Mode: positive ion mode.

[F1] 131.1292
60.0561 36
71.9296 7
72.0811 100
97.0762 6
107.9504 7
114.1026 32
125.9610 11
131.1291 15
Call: Assigned ions: 114.1026 C5H12N3+, 72.0811 C4H10N+. Best structure, with high confidence: Agmatine, N=C(N)NCCCCN (C5H14N4, [M+H]+). Class: Organonitrogen compounds. tR 69 s.
Chance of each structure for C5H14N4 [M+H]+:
  Agmatine, N=C(N)NCCCCN: 94%
  not listed: 6%

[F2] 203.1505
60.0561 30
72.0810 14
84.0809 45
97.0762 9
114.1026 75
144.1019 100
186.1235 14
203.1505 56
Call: C8H19N4O2+; most likely C8H18N4O2 as [M+H]+. No structure assigned. Class: Carboxylic acids and derivatives. tR 92 s.
Chance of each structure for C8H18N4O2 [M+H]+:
  N=C(N)NCCCCNCCC(=O)O (in silico): 11%
  CC(NC(=N)NCCCCN)C(=O)O: 7%
  COCC(=O)NCCCCNC(=N)N (in silico): 6%
  not listed: 76%

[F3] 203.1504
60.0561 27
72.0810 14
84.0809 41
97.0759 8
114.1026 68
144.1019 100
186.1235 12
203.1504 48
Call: Fragment formulas: 186.1235 C8H16N3O2+, 144.1019 C7H14NO2+, 114.1026 C5H12N3+, 97.0759 C5H9N2+, 84.0809 C5H10N+, 72.0810 C4H10N+. C8H19N4O2+; most likely C8H18N4O2 as [M+H]+. No structure assigned. Class: Carboxylic acids and derivatives. tR 115 s.
Chance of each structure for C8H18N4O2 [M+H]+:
  N=C(N)NCCCCNCCC(=O)O (in silico): 11%
  CC(NC(=N)NCCCCN)C(=O)O: 7%
  COCC(=O)NCCCCNC(=N)N (in silico): 6%
  not listed: 76%

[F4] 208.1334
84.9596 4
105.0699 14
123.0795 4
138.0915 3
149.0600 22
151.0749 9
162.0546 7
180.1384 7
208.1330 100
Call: Composition C12H18NO2+; not identified further. tR 149 s.

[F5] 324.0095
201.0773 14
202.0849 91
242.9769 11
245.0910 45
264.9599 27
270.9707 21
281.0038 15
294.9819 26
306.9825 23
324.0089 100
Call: Fragments: 306.9825 C11H8BrN4O2+, 294.9819 C10H8BrN4O2+, 264.9599 C10H6BrN2O2+. C11H11BrN5O2+; most likely C11H10BrN5O2 as [M+H]+. No structure assigned. Class: Pyrroloazepines. tR 159 s.
Chance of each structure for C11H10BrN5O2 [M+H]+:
  10Z-Hymenialdisine, NC1=NC(=O)C(=C2CCNC(=O)c3[nH]c(Br)cc32)N1: 30%
  Nc1nc(O)c(C2=CCNC(=O)c3[nH]cc(Br)c32)[nH]1: 19%
  not listed: 51%

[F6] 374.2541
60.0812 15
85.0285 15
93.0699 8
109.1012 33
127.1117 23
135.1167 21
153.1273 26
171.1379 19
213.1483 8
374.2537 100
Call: [M+H]+ of CAR 12:1;O2, C19H35NO6 (rule-based lipid annotation). tR 217 s.

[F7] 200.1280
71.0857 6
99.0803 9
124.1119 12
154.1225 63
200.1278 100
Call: Peaks explained: 154.1225 C9H16NO+, 124.1119 C8H14N+, 99.0803 C6H11O+. C10H18NO3+; most likely C10H17NO3 as [M+H]+. No structure assigned. Class: Carboxylic acids and derivatives. tR 239 s.

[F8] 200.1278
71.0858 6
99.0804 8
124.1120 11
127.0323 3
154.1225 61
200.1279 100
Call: Assigned ions: 154.1225 C9H16NO+, 124.1120 C8H14N+, 99.0804 C6H11O+, 71.0858 C5H11+. Composition C10H18NO3+; not identified further. Class: Carboxylic acids and derivatives. tR 285 s.

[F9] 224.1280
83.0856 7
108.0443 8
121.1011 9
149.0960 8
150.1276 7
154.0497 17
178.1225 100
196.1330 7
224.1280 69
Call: Main product ions: 178.1225 C11H16NO+, 154.0497 C7H8NO3+. Composition C12H18NO3+; not identified further. Class: Carboxylic acids and derivatives. tR 286 s.

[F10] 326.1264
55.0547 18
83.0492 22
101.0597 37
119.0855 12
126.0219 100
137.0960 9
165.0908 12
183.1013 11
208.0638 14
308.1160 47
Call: Fragments: 308.1160 C12H22NO6S+, 126.0219 C2H8NO3S+. Composition C12H24NO7S+; not identified further. Class: Fatty Acyls. tR 287 s.

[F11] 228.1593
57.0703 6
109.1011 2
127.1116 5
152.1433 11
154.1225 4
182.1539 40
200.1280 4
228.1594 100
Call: Assigned ions: 182.1539 C11H20NO+, 152.1433 C10H18N+, 127.1116 C8H15O+, 57.0703 C4H9+. Composition C12H22NO3+; not identified further. Class: Carboxylic acids and derivatives. tR 290 s.

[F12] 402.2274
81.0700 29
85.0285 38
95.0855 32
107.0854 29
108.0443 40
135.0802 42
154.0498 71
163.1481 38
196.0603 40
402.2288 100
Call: Fragment formulas: 196.0603 C9H10NO4+, 154.0498 C7H8NO3+, 135.0802 C9H11O+, 108.0443 C6H6NO+. C23H32NO5+; most likely C23H31NO5 as [M+H]+. No structure assigned. tR 291 s.

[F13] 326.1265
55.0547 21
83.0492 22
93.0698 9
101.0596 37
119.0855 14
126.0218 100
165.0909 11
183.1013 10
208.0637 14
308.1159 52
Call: Composition C12H24NO7S+; not identified further. Class: Fatty Acyls. tR 310 s.

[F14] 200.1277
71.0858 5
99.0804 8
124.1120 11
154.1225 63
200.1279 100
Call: Assigned ions: 154.1225 C9H16NO+, 124.1120 C8H14N+, 99.0804 C6H11O+, 71.0858 C5H11+. C10H18NO3+; most likely C10H17NO3 as [M+H]+. No structure assigned. Class: Carboxylic acids and derivatives. tR 319 s.

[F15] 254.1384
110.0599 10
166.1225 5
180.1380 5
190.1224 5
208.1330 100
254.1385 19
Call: Composition C13H20NO4+; not identified further. tR 321 s.

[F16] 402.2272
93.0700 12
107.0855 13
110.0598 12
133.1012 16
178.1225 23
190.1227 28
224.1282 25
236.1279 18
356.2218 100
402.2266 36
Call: Main product ions: 356.2218 C22H30NO3+, 224.1282 C12H18NO3+, 190.1227 C12H16NO+. C23H32NO5+; most likely C23H31NO5 as [M+H]+. No structure assigned. Class: Prenol lipids. tR 321 s.

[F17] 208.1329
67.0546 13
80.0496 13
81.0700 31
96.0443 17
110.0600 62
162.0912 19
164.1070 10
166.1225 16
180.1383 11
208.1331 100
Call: Peaks explained: 162.0912 C10H12NO+, 110.0600 C6H8NO+, 96.0443 C5H6NO+, 81.0700 C6H9+. Composition C12H18NO2+; not identified further. tR 322 s.

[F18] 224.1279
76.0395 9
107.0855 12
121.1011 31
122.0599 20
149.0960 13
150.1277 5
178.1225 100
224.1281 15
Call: Peaks explained: 178.1225 C11H16NO+, 122.0599 C7H8NO+. Composition C12H18NO3+; not identified further. Class: Carboxylic acids and derivatives. tR 322 s.

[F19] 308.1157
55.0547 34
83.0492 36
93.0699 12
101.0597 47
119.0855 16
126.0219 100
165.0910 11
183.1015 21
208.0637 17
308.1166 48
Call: Fragment formulas: 208.0637 C7H14NO4S+, 183.1015 C10H15O3+, 126.0219 C2H8NO3S+, 101.0597 C5H9O2+, 83.0492 C5H7O+, 55.0547 C4H7+. Ion formula probably C12H22NO6S+. tR 322 s.

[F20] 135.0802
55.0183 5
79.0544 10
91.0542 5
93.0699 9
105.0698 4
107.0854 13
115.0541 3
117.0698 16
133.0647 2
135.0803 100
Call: Main product ions: 117.0698 C9H9+, 107.0854 C8H11+, 93.0699 C7H9+, 91.0542 C7H7+, 79.0544 C6H7+, 55.0183 C3H3O+. Composition C9H11O+; not identified further. tR 325 s.

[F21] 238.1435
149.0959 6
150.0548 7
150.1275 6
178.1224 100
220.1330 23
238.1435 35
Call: Fragment formulas: 220.1330 C13H18NO2+, 178.1224 C11H16NO+, 150.1275 C10H16N+, 150.0548 C8H8NO2+, 149.0959 C10H13O+. Composition C13H20NO3+; not identified further. tR 332 s.

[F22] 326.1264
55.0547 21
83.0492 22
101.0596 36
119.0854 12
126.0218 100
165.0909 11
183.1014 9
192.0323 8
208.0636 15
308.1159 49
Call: Peaks explained: 308.1159 C12H22NO6S+, 126.0218 C2H8NO3S+. Composition C12H24NO7S+; not identified further. Class: Fatty Acyls. tR 333 s.

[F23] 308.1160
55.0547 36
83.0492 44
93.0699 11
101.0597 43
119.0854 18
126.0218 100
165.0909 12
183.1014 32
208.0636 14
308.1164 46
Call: Fragment formulas: 126.0218 C2H8NO3S+, 83.0492 C5H7O+. Ion formula probably C12H22NO6S+. tR 346 s.

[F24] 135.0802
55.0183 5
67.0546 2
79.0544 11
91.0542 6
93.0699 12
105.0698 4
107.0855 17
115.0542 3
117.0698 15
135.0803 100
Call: Fragment formulas: 117.0698 C9H9+, 107.0855 C8H11+, 93.0699 C7H9+. Composition C9H11O+; not identified further. tR 351 s.

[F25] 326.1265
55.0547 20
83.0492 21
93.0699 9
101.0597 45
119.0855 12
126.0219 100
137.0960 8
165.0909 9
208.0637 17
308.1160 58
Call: Main product ions: 308.1160 C12H22NO6S+, 126.0219 C2H8NO3S+. C12H24NO7S+; most likely C12H23NO7S as [M+H]+. No structure assigned. Class: Fatty Acyls. tR 356 s.

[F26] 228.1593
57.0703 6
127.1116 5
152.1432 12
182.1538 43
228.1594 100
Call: Fragments: 182.1538 C11H20NO+, 152.1432 C10H18N+. Composition C12H22NO3+; not identified further. Class: Carboxylic acids and derivatives. tR 357 s.

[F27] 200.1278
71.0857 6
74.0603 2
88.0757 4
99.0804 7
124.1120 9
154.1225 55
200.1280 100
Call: Peaks explained: 154.1225 C9H16NO+, 124.1120 C8H14N+. C10H18NO3+; most likely C10H17NO3 as [M+H]+. No structure assigned. Class: Carboxylic acids and derivatives. tR 363 s.

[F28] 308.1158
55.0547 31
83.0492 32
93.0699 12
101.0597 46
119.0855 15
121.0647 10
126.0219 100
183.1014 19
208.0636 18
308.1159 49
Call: Ion formula probably C12H22NO6S+. tR 372 s.

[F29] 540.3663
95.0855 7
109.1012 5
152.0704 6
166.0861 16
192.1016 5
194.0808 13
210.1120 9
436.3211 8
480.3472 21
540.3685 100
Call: Peaks explained: 480.3472 C31H46NO3+, 436.3211 C29H42NO2+, 210.1120 C11H16NO3+, 194.0808 C10H12NO3+, 166.0861 C9H12NO2+, 95.0855 C7H11+. Composition C33H50NO5+; not identified further. tR 393 s.

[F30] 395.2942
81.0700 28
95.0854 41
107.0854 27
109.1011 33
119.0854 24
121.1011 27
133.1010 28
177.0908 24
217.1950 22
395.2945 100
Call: Fragment formulas: 109.1011 C8H13+, 107.0854 C8H11+, 95.0854 C7H11+, 81.0700 C6H9+. Composition C27H39O2+; not identified further. tR 394 s.

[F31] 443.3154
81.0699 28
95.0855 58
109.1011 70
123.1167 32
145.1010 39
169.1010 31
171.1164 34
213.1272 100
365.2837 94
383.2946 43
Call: Peaks explained: 365.2837 C26H37O+, 213.1272 C15H17O+, 109.1011 C8H13+. Composition C28H43O4+; not identified further. tR 401 s.

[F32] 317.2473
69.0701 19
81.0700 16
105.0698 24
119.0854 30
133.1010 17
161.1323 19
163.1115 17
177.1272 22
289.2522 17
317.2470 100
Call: Fragments: 177.1272 C12H17O+, 119.0854 C9H11+, 105.0698 C8H9+, 69.0701 C5H9+. Composition C21H33O2+; not identified further. tR 405 s.

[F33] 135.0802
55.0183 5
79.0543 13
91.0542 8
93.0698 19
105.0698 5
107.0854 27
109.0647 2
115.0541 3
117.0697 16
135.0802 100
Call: Assigned ions: 117.0697 C9H9+, 107.0854 C8H11+, 93.0698 C7H9+, 79.0543 C6H7+. Composition C9H11O+; not identified further. tR 406 s.

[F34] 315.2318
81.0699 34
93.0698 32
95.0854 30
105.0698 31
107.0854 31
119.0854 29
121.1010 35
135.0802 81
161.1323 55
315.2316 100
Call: Fragment formulas: 161.1323 C12H17+, 135.0802 C9H11O+, 93.0698 C7H9+, 81.0699 C6H9+. C21H31O2+; most likely C21H30O2 as [M+H]+. No structure assigned. tR 407 s.

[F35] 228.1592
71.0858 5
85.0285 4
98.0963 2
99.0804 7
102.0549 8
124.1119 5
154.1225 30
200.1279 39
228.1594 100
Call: Main product ions: 200.1279 C10H18NO3+, 154.1225 C9H16NO+, 124.1119 C8H14N+, 102.0549 C4H8NO2+, 99.0804 C6H11O+, 71.0858 C5H11+. C12H22NO3+; most likely C12H21NO3 as [M+H]+. No structure assigned. Class: Carboxylic acids and derivatives. tR 407 s.

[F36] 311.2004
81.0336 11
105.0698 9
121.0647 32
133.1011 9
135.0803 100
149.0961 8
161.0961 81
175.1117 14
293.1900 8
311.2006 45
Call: Composition C21H27O2+; not identified further. tR 409 s.

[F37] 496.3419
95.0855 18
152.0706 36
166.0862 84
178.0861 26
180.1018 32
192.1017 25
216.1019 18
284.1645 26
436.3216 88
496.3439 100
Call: Fragment formulas: 436.3216 C29H42NO2+, 166.0862 C9H12NO2+. Composition C31H46NO4+; not identified further. tR 411 s.

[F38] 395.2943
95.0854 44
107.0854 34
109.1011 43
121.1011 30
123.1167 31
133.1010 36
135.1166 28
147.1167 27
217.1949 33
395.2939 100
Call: Fragment formulas: 109.1011 C8H13+, 107.0854 C8H11+, 95.0854 C7H11+. Composition C27H39O2+; not identified further. tR 417 s.

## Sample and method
Source given for the study: environmental samples
Mass spectrometer: Q Exactive
Method: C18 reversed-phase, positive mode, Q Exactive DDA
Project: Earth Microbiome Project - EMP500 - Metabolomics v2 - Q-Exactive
